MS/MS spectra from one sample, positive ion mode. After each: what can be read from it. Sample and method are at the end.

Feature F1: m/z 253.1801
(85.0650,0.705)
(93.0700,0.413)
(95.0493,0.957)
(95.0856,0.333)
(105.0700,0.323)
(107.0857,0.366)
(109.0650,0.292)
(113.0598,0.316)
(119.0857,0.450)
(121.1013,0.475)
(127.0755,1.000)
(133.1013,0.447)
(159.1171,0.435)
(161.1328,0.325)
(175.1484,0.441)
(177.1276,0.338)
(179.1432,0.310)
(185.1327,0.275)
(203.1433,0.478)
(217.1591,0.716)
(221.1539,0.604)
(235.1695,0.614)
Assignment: C15H25O3+; most likely C15H24O3 as [M+H]+. No structure assigned. Confidence 0.86. Observed at 8.9 min.
Peaks: 85.0650: C5H9O+ (loss of C10H16O2); 93.0700: C7H9+ (loss of C8H16O3); 95.0493: C6H7O+ (loss of C9H18O2); 95.0856: C7H11+ (loss of C8H14O3); 105.0700: C8H9+ (loss of C7H16O3); 107.0857: C8H11+ (loss of C7H14O3); 109.0650: C7H9O+ (loss of C8H16O2); 113.0598: C6H9O2+ (loss of C9H16O); 119.0857: C9H11+ (loss of C6H14O3); 121.1013: C9H13+ (loss of C6H12O3); 127.0755: C7H11O2+ (loss of C8H14O); 133.1013: C10H13+ (loss of C5H12O3); 159.1171: C12H15+ (loss of C3H10O3); 161.1328: C12H17+ (loss of C3H8O3); 175.1484: C13H19+ (loss of C2H6O3); 177.1276: C12H17O+ (loss of C3H8O2); 179.1432: C12H19O+ (loss of C3H6O2); 185.1327: C14H17+ (loss of CH8O3); 203.1433: C14H19O+ (loss of CH6O2); 217.1591: C15H21O+ (loss of 2 H2O); 221.1539: C14H21O2+ (loss of CH4O); 235.1695: C15H23O2+ (loss of H2O)

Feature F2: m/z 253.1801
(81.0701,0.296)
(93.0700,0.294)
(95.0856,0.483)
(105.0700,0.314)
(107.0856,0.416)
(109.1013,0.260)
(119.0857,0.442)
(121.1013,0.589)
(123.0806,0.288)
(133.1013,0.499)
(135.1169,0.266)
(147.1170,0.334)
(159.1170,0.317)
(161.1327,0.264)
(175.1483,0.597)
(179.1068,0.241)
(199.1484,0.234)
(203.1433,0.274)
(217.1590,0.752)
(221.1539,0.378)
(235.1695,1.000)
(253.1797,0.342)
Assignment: C15H25O3+; most likely C15H24O3 as [M+H]+. No structure assigned. Confidence 0.85. Observed at 8.8 min.
Peaks: 81.0701: C6H9+ (loss of C9H16O3); 93.0700: C7H9+ (loss of C8H16O3); 95.0856: C7H11+ (loss of C8H14O3); 105.0700: C8H9+ (loss of C7H16O3); 107.0856: C8H11+ (loss of C7H14O3); 109.1013: C8H13+ (loss of C7H12O3); 119.0857: C9H11+ (loss of C6H14O3); 121.1013: C9H13+ (loss of C6H12O3); 123.0806: C8H11O+ (loss of C7H14O2); 133.1013: C10H13+ (loss of C5H12O3); 135.1169: C10H15+ (loss of C5H10O3); 147.1170: C11H15+ (loss of C4H10O3); 159.1170: C12H15+ (loss of C3H10O3); 161.1327: C12H17+ (loss of C3H8O3); 175.1483: C13H19+ (loss of C2H6O3); 179.1068: C11H15O2+ (loss of C4H10O); 199.1484: C15H19+ (loss of 3 H2O); 203.1433: C14H19O+ (loss of CH6O2); 217.1590: C15H21O+ (loss of 2 H2O); 221.1539: C14H21O2+ (loss of CH4O); 235.1695: C15H23O2+ (loss of H2O); 253.1797: C15H25O3+ (precursor)

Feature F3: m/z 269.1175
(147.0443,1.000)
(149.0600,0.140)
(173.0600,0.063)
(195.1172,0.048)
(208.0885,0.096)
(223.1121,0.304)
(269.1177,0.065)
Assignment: Composition C17H17O3+; not identified further. Confidence 1.00. Observed at 8.5 min.
Peaks: 147.0443: C9H7O2+ (loss of C8H10O); 149.0600: C9H9O2+ (loss of C8H8O); 173.0600: C11H9O2+ (loss of C6H8O); 195.1172: C15H15+ (loss of C2H2O3); 223.1121: C16H15O+ (loss of CH2O2); 269.1177: C17H17O3+ (precursor)

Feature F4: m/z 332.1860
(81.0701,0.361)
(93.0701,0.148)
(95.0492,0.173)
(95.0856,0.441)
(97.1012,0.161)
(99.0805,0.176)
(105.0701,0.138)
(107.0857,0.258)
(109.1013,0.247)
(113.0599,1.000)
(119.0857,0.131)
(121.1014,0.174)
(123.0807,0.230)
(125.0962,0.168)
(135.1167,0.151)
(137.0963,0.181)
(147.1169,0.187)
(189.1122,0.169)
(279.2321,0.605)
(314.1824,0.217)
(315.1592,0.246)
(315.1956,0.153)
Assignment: Composition C19H26NO4+; not identified further. Confidence 1.00. Observed at 9.0 min.
Peaks: 81.0701: C6H9+; 93.0701: C7H9+; 95.0492: C6H7O+; 95.0856: C7H11+; 97.1012: C7H13+; 99.0805: C6H11O+; 105.0701: C8H9+; 107.0857: C8H11+; 109.1013: C8H13+; 113.0599: C6H9O2+; 119.0857: C9H11+; 121.1014: C9H13+; 123.0807: C8H11O+; 125.0962: C8H13O+; 135.1167: C10H15+ (loss of C9H11NO4); 137.0963: C9H13O+ (loss of C10H13NO3); 147.1169: C11H15+ (loss of C8H11NO4); 189.1122: C9H17O4+ (loss of C10H9N); 315.1592: C19H23O4+ (loss of NH3)

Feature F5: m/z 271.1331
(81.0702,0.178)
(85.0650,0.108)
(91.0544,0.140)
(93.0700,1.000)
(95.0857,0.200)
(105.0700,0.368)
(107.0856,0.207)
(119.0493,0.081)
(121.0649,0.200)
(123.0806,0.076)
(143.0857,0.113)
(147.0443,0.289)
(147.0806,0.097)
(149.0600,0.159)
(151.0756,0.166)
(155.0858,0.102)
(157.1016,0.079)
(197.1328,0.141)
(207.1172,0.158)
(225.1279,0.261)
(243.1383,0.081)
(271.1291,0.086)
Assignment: Composition C17H19O3+; not identified further. Confidence 1.00. Observed at 8.6 min.
Peaks: 81.0702: C6H9+ (loss of C11H10O3); 85.0650: C5H9O+ (loss of C12H10O2); 91.0544: C7H7+ (loss of C10H12O3); 93.0700: C7H9+ (loss of C10H10O3); 95.0857: C7H11+ (loss of C10H8O3); 105.0700: C8H9+ (loss of C9H10O3); 107.0856: C8H11+ (loss of C9H8O3); 119.0493: C8H7O+ (loss of C9H12O2); 121.0649: C8H9O+ (loss of C9H10O2); 123.0806: C8H11O+ (loss of C9H8O2); 143.0857: C11H11+ (loss of C6H8O3); 147.0443: C9H7O2+ (loss of C8H12O); 147.0806: C10H11O+ (loss of C7H8O2); 149.0600: C9H9O2+ (loss of C8H10O); 151.0756: C9H11O2+ (loss of C8H8O); 155.0858: C12H11+ (loss of C5H8O3); 157.1016: C12H13+ (loss of C5H6O3); 197.1328: C15H17+ (loss of C2H2O3); 207.1172: C16H15+ (loss of CH2O2 + H2O); 225.1279: C16H17O+ (loss of CH2O2); 243.1383: C16H19O2+ (loss of CO)

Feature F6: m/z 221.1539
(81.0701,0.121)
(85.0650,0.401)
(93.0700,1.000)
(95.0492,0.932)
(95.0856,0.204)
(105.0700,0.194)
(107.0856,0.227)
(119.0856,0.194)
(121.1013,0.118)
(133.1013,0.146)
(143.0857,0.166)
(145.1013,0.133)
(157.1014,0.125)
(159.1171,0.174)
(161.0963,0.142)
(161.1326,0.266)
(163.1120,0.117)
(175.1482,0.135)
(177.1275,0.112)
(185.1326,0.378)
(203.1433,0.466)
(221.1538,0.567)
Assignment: Composition C14H21O2+; not identified further. Confidence 0.99. Observed at 9.0 min.
Peaks: 81.0701: C6H9+ (loss of C8H12O2); 85.0650: C5H9O+ (loss of C9H12O); 93.0700: C7H9+ (loss of C7H12O2); 95.0492: C6H7O+ (loss of C8H14O); 95.0856: C7H11+ (loss of C7H10O2); 105.0700: C8H9+ (loss of C6H12O2); 107.0856: C8H11+ (loss of C6H10O2); 119.0856: C9H11+ (loss of C5H10O2); 121.1013: C9H13+ (loss of C5H8O2); 133.1013: C10H13+ (loss of C4H8O2); 143.0857: C11H11+ (loss of C3H10O2); 145.1013: C11H13+ (loss of C3H8O2); 157.1014: C12H13+ (loss of C2H8O2); 159.1171: C12H15+ (loss of C2H6O2); 161.0963: C11H13O+ (loss of C3H8O); 161.1326: C12H17+ (loss of C2H4O2); 163.1120: C11H15O+ (loss of C3H6O); 175.1482: C13H19+ (loss of CH2O2); 177.1275: C12H17O+ (loss of C2H4O); 185.1326: C14H17+ (loss of 2 H2O); 203.1433: C14H19O+ (loss of H2O); 221.1538: C14H21O2+ (precursor)

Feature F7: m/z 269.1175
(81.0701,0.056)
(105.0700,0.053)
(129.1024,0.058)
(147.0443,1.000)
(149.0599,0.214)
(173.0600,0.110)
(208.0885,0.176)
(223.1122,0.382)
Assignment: Composition C17H17O3+; not identified further. Confidence 1.00. Observed at 8.9 min.
Peaks: 81.0701: C6H9+ (loss of C11H8O3); 105.0700: C8H9+ (loss of C9H8O3); 147.0443: C9H7O2+ (loss of C8H10O); 149.0599: C9H9O2+ (loss of C8H8O); 173.0600: C11H9O2+ (loss of C6H8O); 208.0885: C15H12O+•; 223.1122: C16H15O+ (loss of CH2O2)

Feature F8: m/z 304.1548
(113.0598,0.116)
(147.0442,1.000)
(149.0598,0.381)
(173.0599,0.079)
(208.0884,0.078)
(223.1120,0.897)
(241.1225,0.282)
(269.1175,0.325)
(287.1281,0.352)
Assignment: C17H22NO4+; most likely C17H18O4 as [M+NH4]+. No structure assigned. Confidence 0.95. Observed at 8.8 min.
Peaks: 113.0598: C6H9O2+ (loss of C11H13NO2); 147.0442: C9H7O2+ (loss of C8H15NO2); 149.0598: C9H9O2+ (loss of C8H13NO2); 173.0599: C11H9O2+ (loss of C6H13NO2); 223.1120: C16H15O+ (loss of CH7NO3); 241.1225: C16H17O2+ (loss of CH5NO2); 269.1175: C17H17O3+ (loss of H2O + NH3); 287.1281: C17H19O4+ (loss of NH3)

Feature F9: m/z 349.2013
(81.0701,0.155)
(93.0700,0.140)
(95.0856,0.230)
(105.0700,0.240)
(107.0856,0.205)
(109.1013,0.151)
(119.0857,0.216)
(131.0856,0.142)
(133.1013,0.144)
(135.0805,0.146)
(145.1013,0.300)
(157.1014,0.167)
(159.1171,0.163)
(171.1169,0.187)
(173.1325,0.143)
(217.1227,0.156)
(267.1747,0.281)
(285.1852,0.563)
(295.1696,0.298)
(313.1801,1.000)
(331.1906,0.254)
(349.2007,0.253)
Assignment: C20H29O5+; most likely C20H28O5 as [M+H]+. No structure assigned. Confidence 0.83. Observed at 8.5 min.
Peaks: 81.0701: C6H9+; 93.0700: C7H9+; 95.0856: C7H11+; 105.0700: C8H9+; 107.0856: C8H11+; 109.1013: C8H13+; 119.0857: C9H11+; 131.0856: C10H11+; 133.1013: C10H13+; 135.0805: C9H11O+; 145.1013: C11H13+; 157.1014: C12H13+ (loss of C8H16O5); 159.1171: C12H15+ (loss of C8H14O5); 171.1169: C13H15+ (loss of C7H14O5); 173.1325: C13H17+ (loss of C7H12O5); 217.1227: C14H17O2+ (loss of C6H12O3); 267.1747: C19H23O+ (loss of CH6O4); 285.1852: C19H25O2+ (loss of CH2O2 + H2O); 295.1696: C20H23O2+ (loss of 3 H2O); 313.1801: C20H25O3+ (loss of 2 H2O); 331.1906: C20H27O4+ (loss of H2O); 349.2007: C20H29O5+ (precursor)

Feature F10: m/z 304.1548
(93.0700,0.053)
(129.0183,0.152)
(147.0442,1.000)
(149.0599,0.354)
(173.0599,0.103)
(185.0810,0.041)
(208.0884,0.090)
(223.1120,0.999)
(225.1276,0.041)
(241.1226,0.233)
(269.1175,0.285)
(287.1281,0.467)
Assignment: C17H22NO4+; most likely C17H18O4 as [M+NH4]+. No structure assigned. Confidence 0.95. Observed at 8.7 min.
Peaks: 93.0700: C7H9+; 129.0183: C5H5O4+ (loss of C12H17N); 147.0442: C9H7O2+ (loss of C8H15NO2); 149.0599: C9H9O2+ (loss of C8H13NO2); 173.0599: C11H9O2+ (loss of C6H13NO2); 185.0810: C9H13O4+ (loss of C8H9N); 223.1120: C16H15O+ (loss of CH7NO3); 225.1276: C16H17O+ (loss of CH5NO3); 241.1226: C16H17O2+ (loss of CH5NO2); 269.1175: C17H17O3+ (loss of H2O + NH3); 287.1281: C17H19O4+ (loss of NH3)

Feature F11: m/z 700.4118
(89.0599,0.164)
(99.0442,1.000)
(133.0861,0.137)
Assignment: C32H62NO15+; most likely C32H58O15 as [M+NH4]+. No structure assigned. Likely class: Carboxylic acids and derivatives. Confidence 0.99. Observed at 8.6 min.
Peaks: 89.0599: C4H9O2+; 99.0442: C5H7O2+; 133.0861: C6H13O3+

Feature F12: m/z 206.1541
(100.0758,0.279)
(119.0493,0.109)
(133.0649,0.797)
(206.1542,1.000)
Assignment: Composition C13H20NO+; not identified further. Likely class: Benzene and substituted derivatives. Confidence 1.00. Observed at 8.6 min.
Peaks: 100.0758: C5H10NO+ (loss of C8H10); 119.0493: C8H7O+ (loss of C5H13N); 133.0649: C9H9O+ (loss of C4H11N); 206.1542: C13H20NO+ (precursor)

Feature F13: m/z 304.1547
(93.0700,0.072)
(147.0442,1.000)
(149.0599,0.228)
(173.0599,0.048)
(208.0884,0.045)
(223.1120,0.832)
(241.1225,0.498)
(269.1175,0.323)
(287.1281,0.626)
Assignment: C17H22NO4+; most likely C17H18O4 as [M+NH4]+. No structure assigned. Confidence 0.96. Observed at 8.5 min.
Peaks: 93.0700: C7H9+; 147.0442: C9H7O2+ (loss of C8H15NO2); 149.0599: C9H9O2+ (loss of C8H13NO2); 173.0599: C11H9O2+ (loss of C6H13NO2); 223.1120: C16H15O+ (loss of CH7NO3); 241.1225: C16H17O2+ (loss of CH5NO2); 269.1175: C17H17O3+ (loss of H2O + NH3); 287.1281: C17H19O4+ (loss of NH3)

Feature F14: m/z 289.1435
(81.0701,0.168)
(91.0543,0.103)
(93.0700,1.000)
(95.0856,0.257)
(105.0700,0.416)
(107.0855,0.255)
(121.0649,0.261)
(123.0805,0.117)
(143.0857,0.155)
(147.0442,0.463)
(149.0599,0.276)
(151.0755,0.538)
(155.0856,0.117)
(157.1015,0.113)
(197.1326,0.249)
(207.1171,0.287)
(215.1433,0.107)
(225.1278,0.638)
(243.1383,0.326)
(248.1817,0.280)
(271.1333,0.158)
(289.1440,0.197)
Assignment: C17H21O4+; most likely C17H20O4 as [M+H]+. No structure assigned. Confidence 0.79. Observed at 8.6 min.
Peaks: 81.0701: C6H9+; 91.0543: C7H7+ (loss of C10H14O4); 93.0700: C7H9+ (loss of C10H12O4); 95.0856: C7H11+ (loss of C10H10O4); 105.0700: C8H9+ (loss of C9H12O4); 107.0855: C8H11+ (loss of C9H10O4); 121.0649: C8H9O+ (loss of C9H12O3); 123.0805: C8H11O+ (loss of C9H10O3); 143.0857: C11H11+ (loss of C6H10O4); 147.0442: C9H7O2+ (loss of C8H14O2); 149.0599: C9H9O2+ (loss of C8H12O2); 151.0755: C9H11O2+ (loss of C8H10O2); 155.0856: C12H11+ (loss of C5H10O4); 157.1015: C12H13+ (loss of C5H8O4); 197.1326: C15H17+ (loss of C2H4O4); 207.1171: C16H15+ (loss of CH6O4); 215.1433: C15H19O+ (loss of C2H2O3); 225.1278: C16H17O+ (loss of CH2O2 + H2O); 243.1383: C16H19O2+ (loss of CH2O2); 271.1333: C17H19O3+ (loss of H2O); 289.1440: C17H21O4+ (precursor)

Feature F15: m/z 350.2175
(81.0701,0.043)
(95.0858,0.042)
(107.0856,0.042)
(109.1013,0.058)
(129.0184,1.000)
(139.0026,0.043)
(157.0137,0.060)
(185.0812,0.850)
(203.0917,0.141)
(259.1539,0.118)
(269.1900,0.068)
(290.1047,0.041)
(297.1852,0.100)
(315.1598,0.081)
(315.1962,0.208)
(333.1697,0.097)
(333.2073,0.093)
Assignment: C16H32NO7+; most likely C16H28O7 as [M+NH4]+. No structure assigned. Likely class: Carboxylic acids and derivatives. Confidence 0.99. Observed at 8.7 min.
Peaks: 81.0701: C6H9+; 95.0858: C7H11+; 107.0856: C8H11+; 109.1013: C8H13+; 129.0184: C5H5O4+; 157.0137: C6H5O5+ (loss of C10H27NO2); 185.0812: C9H13O4+ (loss of C7H19NO3); 203.0917: C9H15O5+ (loss of C7H17NO2); 259.1539: C13H23O5+ (loss of C3H9NO2)

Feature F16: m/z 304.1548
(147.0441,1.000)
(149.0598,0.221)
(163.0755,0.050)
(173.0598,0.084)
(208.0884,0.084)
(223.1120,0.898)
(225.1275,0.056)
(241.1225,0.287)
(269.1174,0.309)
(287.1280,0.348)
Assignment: C17H22NO4+; most likely C17H18O4 as [M+NH4]+. No structure assigned. Confidence 0.95. Observed at 8.9 min.
Peaks: 147.0441: C9H7O2+ (loss of C8H15NO2); 149.0598: C9H9O2+ (loss of C8H13NO2); 163.0755: C10H11O2+ (loss of C7H11NO2); 173.0598: C11H9O2+ (loss of C6H13NO2); 223.1120: C16H15O+ (loss of CH7NO3); 225.1275: C16H17O+ (loss of CH5NO3); 241.1225: C16H17O2+ (loss of CH5NO2); 269.1174: C17H17O3+ (loss of H2O + NH3); 287.1280: C17H19O4+ (loss of NH3)

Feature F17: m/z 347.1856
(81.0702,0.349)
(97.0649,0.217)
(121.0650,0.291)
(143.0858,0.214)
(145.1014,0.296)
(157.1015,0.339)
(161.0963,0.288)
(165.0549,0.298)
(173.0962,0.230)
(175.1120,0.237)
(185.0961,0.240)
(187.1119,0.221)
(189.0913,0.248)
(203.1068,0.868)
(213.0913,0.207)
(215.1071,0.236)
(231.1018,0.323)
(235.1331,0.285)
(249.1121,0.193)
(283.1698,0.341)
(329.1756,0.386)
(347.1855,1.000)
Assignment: Composition C20H27O5+; not identified further. Confidence 0.99. Observed at 8.6 min.
Peaks: 81.0702: C6H9+; 97.0649: C6H9O+; 121.0650: C8H9O+; 143.0858: C11H11+; 145.1014: C11H13+; 157.1015: C12H13+ (loss of C8H14O5); 161.0963: C11H13O+ (loss of C9H14O4); 165.0549: C9H9O3+ (loss of C11H18O2); 173.0962: C12H13O+ (loss of C8H14O4); 175.1120: C12H15O+ (loss of C8H12O4); 185.0961: C13H13O+ (loss of C7H14O4); 187.1119: C13H15O+ (loss of C7H12O4); 189.0913: C12H13O2+ (loss of C8H14O3); 203.1068: C13H15O2+ (loss of C7H12O3); 213.0913: C14H13O2+ (loss of C6H14O3); 215.1071: C14H15O2+ (loss of C6H12O3); 231.1018: C14H15O3+ (loss of C6H12O2); 235.1331: C14H19O3+ (loss of C6H8O2); 249.1121: C14H17O4+ (loss of C6H10O); 283.1698: C19H23O2+ (loss of CH2O2 + H2O); 329.1756: C20H25O4+ (loss of H2O); 347.1855: C20H27O5+ (precursor)

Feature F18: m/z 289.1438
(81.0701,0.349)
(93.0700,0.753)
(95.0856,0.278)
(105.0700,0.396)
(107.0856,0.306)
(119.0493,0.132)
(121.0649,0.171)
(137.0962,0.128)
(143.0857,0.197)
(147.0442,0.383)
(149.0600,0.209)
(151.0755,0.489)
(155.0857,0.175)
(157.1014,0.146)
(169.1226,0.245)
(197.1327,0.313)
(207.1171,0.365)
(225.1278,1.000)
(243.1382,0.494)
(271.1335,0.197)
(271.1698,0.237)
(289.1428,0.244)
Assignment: C17H21O4+; most likely C17H20O4 as [M+H]+. No structure assigned. Confidence 0.78. Observed at 8.9 min.
Peaks: 81.0701: C6H9+; 93.0700: C7H9+ (loss of C10H12O4); 95.0856: C7H11+ (loss of C10H10O4); 105.0700: C8H9+ (loss of C9H12O4); 107.0856: C8H11+ (loss of C9H10O4); 119.0493: C8H7O+ (loss of C9H14O3); 121.0649: C8H9O+ (loss of C9H12O3); 137.0962: C9H13O+ (loss of C8H8O3); 143.0857: C11H11+ (loss of C6H10O4); 147.0442: C9H7O2+ (loss of C8H14O2); 149.0600: C9H9O2+ (loss of C8H12O2); 151.0755: C9H11O2+ (loss of C8H10O2); 155.0857: C12H11+ (loss of C5H10O4); 157.1014: C12H13+ (loss of C5H8O4); 169.1226: C10H17O2+ (loss of C7H4O2); 197.1327: C15H17+ (loss of C2H4O4); 207.1171: C16H15+ (loss of CH6O4); 225.1278: C16H17O+ (loss of CH2O2 + H2O); 243.1382: C16H19O2+ (loss of CH2O2); 271.1335: C17H19O3+ (loss of H2O); 289.1428: C17H21O4+ (precursor)

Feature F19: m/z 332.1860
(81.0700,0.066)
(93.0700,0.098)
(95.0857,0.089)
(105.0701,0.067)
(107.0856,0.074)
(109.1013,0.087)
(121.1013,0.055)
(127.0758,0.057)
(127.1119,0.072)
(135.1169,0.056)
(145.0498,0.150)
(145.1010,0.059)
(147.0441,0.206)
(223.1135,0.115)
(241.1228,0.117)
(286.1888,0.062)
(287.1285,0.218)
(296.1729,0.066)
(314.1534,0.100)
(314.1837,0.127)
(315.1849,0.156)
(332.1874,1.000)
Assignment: Composition C19H26NO4+; not identified further. Confidence 0.99. Observed at 8.5 min.
Peaks: 81.0700: C6H9+; 93.0700: C7H9+; 95.0857: C7H11+; 105.0701: C8H9+; 107.0856: C8H11+; 109.1013: C8H13+; 121.1013: C9H13+; 127.0758: C7H11O2+; 127.1119: C8H15O+; 135.1169: C10H15+ (loss of C9H11NO4); 145.0498: C6H9O4+ (loss of C13H17N); 145.1010: C11H13+ (loss of C8H13NO4); 147.0441: C9H7O2+ (loss of C10H19NO2); 241.1228: C16H17O2+ (loss of C3H9NO2); 287.1285: C17H19O4+ (loss of C2H7N); 332.1874: C19H26NO4+ (precursor)

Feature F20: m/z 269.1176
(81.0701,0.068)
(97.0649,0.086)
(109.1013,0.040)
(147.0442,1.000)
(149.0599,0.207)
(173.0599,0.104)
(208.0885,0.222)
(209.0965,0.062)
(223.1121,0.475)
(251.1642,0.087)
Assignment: Composition C17H17O3+; not identified further. Confidence 1.00. Observed at 9.0 min.
Peaks: 81.0701: C6H9+ (loss of C11H8O3); 97.0649: C6H9O+ (loss of C11H8O2); 147.0442: C9H7O2+ (loss of C8H10O); 149.0599: C9H9O2+ (loss of C8H8O); 173.0599: C11H9O2+ (loss of C6H8O); 208.0885: C15H12O+•; 209.0965: C15H13O+ (loss of C2H4O2); 223.1121: C16H15O+ (loss of CH2O2)

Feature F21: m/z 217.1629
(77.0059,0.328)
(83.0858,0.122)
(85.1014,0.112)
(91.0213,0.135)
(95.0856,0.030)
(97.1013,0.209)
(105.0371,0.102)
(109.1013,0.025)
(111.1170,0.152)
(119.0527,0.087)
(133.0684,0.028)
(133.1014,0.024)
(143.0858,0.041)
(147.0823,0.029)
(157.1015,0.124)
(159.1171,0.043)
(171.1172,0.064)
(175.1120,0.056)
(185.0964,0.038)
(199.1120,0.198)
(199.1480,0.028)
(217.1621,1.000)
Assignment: C12H25OS+; most likely C12H24OS as [M+H]+. No structure assigned. Confidence 0.91. Observed at 9.0 min.
Peaks: 77.0059: C2H5OS+ (loss of C10H20); 83.0858: C6H11+ (loss of C6H14OS); 85.1014: C6H13+ (loss of C6H12OS); 91.0213: C3H7OS+ (loss of C9H18); 95.0856: C7H11+ (loss of C5H14OS); 97.1013: C7H13+ (loss of C5H12OS); 105.0371: C4H9OS+ (loss of C8H16); 109.1013: C8H13+ (loss of C4H12OS); 111.1170: C8H15+ (loss of C4H10OS); 119.0527: C5H11OS+ (loss of C7H14); 133.0684: C6H13OS+ (loss of C6H12); 217.1621: C12H25OS+ (precursor)

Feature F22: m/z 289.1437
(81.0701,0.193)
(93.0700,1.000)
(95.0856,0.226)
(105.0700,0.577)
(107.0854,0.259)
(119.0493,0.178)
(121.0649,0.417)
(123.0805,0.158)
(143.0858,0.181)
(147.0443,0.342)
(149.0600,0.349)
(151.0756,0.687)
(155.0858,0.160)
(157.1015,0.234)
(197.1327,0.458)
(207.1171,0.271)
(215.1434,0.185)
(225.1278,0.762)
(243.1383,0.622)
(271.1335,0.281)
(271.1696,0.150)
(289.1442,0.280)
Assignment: Composition C17H21O4+; not identified further. Confidence 1.00. Observed at 8.7 min.
Peaks: 81.0701: C6H9+; 93.0700: C7H9+ (loss of C10H12O4); 95.0856: C7H11+ (loss of C10H10O4); 105.0700: C8H9+ (loss of C9H12O4); 107.0854: C8H11+ (loss of C9H10O4); 119.0493: C8H7O+ (loss of C9H14O3); 121.0649: C8H9O+ (loss of C9H12O3); 123.0805: C8H11O+ (loss of C9H10O3); 143.0858: C11H11+ (loss of C6H10O4); 147.0443: C9H7O2+ (loss of C8H14O2); 149.0600: C9H9O2+ (loss of C8H12O2); 151.0756: C9H11O2+ (loss of C8H10O2); 155.0858: C12H11+ (loss of C5H10O4); 157.1015: C12H13+ (loss of C5H8O4); 197.1327: C15H17+ (loss of C2H4O4); 207.1171: C16H15+ (loss of CH6O4); 215.1434: C15H19O+ (loss of C2H2O3); 225.1278: C16H17O+ (loss of CH2O2 + H2O); 243.1383: C16H19O2+ (loss of CH2O2); 271.1335: C17H19O3+ (loss of H2O); 289.1442: C17H21O4+ (precursor)

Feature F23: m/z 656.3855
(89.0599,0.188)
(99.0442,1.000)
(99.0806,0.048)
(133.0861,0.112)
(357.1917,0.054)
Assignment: C30H58NO14+; most likely C30H54O14 as [M+NH4]+. No structure assigned. Likely class: Carboxylic acids and derivatives. Confidence 0.98. Observed at 8.6 min.
Peaks: 89.0599: C4H9O2+; 99.0442: C5H7O2+; 99.0806: C6H11O+; 133.0861: C6H13O3+; 357.1917: C18H29O7+

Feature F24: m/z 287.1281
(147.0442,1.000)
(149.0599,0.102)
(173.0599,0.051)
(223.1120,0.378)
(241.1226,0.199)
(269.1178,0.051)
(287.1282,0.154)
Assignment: Composition C17H19O4+; not identified further. Confidence 1.00. Observed at 8.5 min.
Peaks: 147.0442: C9H7O2+ (loss of C8H12O2); 149.0599: C9H9O2+ (loss of C8H10O2); 173.0599: C11H9O2+ (loss of C6H10O2); 223.1120: C16H15O+ (loss of CH2O2 + H2O); 241.1226: C16H17O2+ (loss of CH2O2); 269.1178: C17H17O3+ (loss of H2O); 287.1282: C17H19O4+ (precursor)

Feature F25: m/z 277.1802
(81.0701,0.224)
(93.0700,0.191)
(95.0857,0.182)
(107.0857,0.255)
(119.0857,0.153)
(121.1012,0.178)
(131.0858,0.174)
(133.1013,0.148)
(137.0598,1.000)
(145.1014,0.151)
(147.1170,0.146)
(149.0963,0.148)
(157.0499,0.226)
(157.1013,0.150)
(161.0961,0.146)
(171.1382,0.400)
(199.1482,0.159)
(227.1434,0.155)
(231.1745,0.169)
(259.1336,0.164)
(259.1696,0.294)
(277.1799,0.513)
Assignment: Composition C17H25O3+; not identified further. Confidence 0.99. Observed at 9.0 min.
Peaks: 81.0701: C6H9+ (loss of C11H16O3); 93.0700: C7H9+ (loss of C10H16O3); 95.0857: C7H11+ (loss of C10H14O3); 107.0857: C8H11+ (loss of C9H14O3); 119.0857: C9H11+ (loss of C8H14O3); 121.1012: C9H13+ (loss of C8H12O3); 131.0858: C10H11+ (loss of C7H14O3); 133.1013: C10H13+ (loss of C7H12O3); 137.0598: C8H9O2+ (loss of C9H16O); 145.1014: C11H13+ (loss of C6H12O3); 147.1170: C11H15+ (loss of C6H10O3); 149.0963: C10H13O+ (loss of C7H12O2); 157.1013: C12H13+ (loss of C5H12O3); 161.0961: C11H13O+ (loss of C6H12O2); 171.1382: C10H19O2+ (loss of C7H6O); 199.1482: C15H19+ (loss of C2H6O3); 227.1434: C16H19O+ (loss of CH6O2); 231.1745: C16H23O+ (loss of CH2O2); 259.1696: C17H23O2+ (loss of H2O); 277.1799: C17H25O3+ (precursor)

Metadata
Source given for the study: environmental samples
MS platform: Q Exactive
Study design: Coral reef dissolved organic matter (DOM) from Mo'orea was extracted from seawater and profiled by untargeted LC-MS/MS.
Material: seawater DOM (PPL extract)
Method: Q Exactive LC-MS/MS, PPL extract
Setting: coral reef, Mo'orea
Dataset: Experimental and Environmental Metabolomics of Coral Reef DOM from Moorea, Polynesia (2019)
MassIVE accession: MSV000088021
